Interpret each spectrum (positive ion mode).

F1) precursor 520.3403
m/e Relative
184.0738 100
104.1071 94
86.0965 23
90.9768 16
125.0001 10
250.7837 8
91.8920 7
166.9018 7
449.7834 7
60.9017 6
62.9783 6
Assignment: LPC 18:2, C26H50NO7P, [M+H]+; lysophosphatidylcholine by its class-specific fragments. Double-bond position and branching are not determined. Observed at 5.1 min.
Peaks: 86.0965 = C5H12N+; 104.1071 = C5H14NO+; 125.0001 = C2H6O4P+; 184.0738 = C5H15NO4P+

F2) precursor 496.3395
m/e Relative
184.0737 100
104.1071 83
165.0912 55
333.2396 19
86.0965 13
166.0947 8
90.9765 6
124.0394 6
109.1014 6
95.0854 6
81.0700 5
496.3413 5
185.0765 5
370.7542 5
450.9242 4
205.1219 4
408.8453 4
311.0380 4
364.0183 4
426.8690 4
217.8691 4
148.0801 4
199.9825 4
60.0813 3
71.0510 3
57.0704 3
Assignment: [M+H]+ of LPC 16:0, C24H50NO7P (rule-based lipid annotation). Observed at 5.3 min.
Peaks: 81.0700 = C6H9+; 86.0965 = C5H12N+; 95.0854 = C7H11+; 104.1071 = C5H14NO+; 109.1014 = C8H13+; 124.0394 = C6H6NO2+; 165.0912 = C10H13O2+; 184.0737 = C5H15NO4P+; 205.1219 = C13H17O2+; 496.3413 = precursor

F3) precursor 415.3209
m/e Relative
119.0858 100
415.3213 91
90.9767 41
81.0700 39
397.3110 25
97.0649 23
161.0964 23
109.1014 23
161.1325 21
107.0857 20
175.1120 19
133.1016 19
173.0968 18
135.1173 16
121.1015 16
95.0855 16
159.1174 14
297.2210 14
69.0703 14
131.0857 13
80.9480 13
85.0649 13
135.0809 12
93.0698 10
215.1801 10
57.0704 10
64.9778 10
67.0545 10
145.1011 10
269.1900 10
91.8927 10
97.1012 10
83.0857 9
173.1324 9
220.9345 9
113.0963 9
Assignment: Composition C27H43O3+; not identified further. Observed at 5.3 min.
Chance of each structure for C27H42O3 [M+H]+: 0.07 CC(CCC(O)C(C)(C)O)C1CCC2C3C=CC4=CC(=O)CCC4(C)C3CCC12C; 0.03 CC(CCCC(C)C1CCC2C3C=CC4=CC(=O)CCC4(C)C3CCC12C)C(O)O; 0.90 not listed
Peaks: 57.0704 = C4H9+; 67.0545 = C5H7+; 69.0703 = C5H9+; 81.0700 = C6H9+; 83.0857 = C6H11+; 85.0649 = C5H9O+; 93.0698 = C7H9+; 95.0855 = C7H11+; 97.0649 = C6H9O+; 97.1012 = C7H13+; 107.0857 = C8H11+; 109.1014 = C8H13+; 113.0963 = C7H13O+; 119.0858 = C9H11+; 121.1015 = C9H13+; 131.0857 = C10H11+; 133.1016 = C10H13+; 135.0809 = C9H11O+; 135.1173 = C10H15+; 145.1011 = C11H13+; 159.1174 = C12H15+; 161.0964 = C11H13O+; 161.1325 = C12H17+; 173.0968 = C12H13O+; 173.1324 = C13H17+; 175.1120 = C12H15O+; 215.1801 = C16H23+; 269.1900 = C19H25O+; 297.2210 = C21H29O+; 397.3110 = C27H41O2+ (H2O lost); 415.3213 = precursor

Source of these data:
Species: Homo sapiens
Acquired on: Q Exactive
Study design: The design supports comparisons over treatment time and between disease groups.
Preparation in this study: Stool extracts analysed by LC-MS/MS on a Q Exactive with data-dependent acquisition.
Material: feces
Time: week 4
Clinical group: Crohn's disease
Data set: Untargeted Metabolomics Samples UCSD
Repository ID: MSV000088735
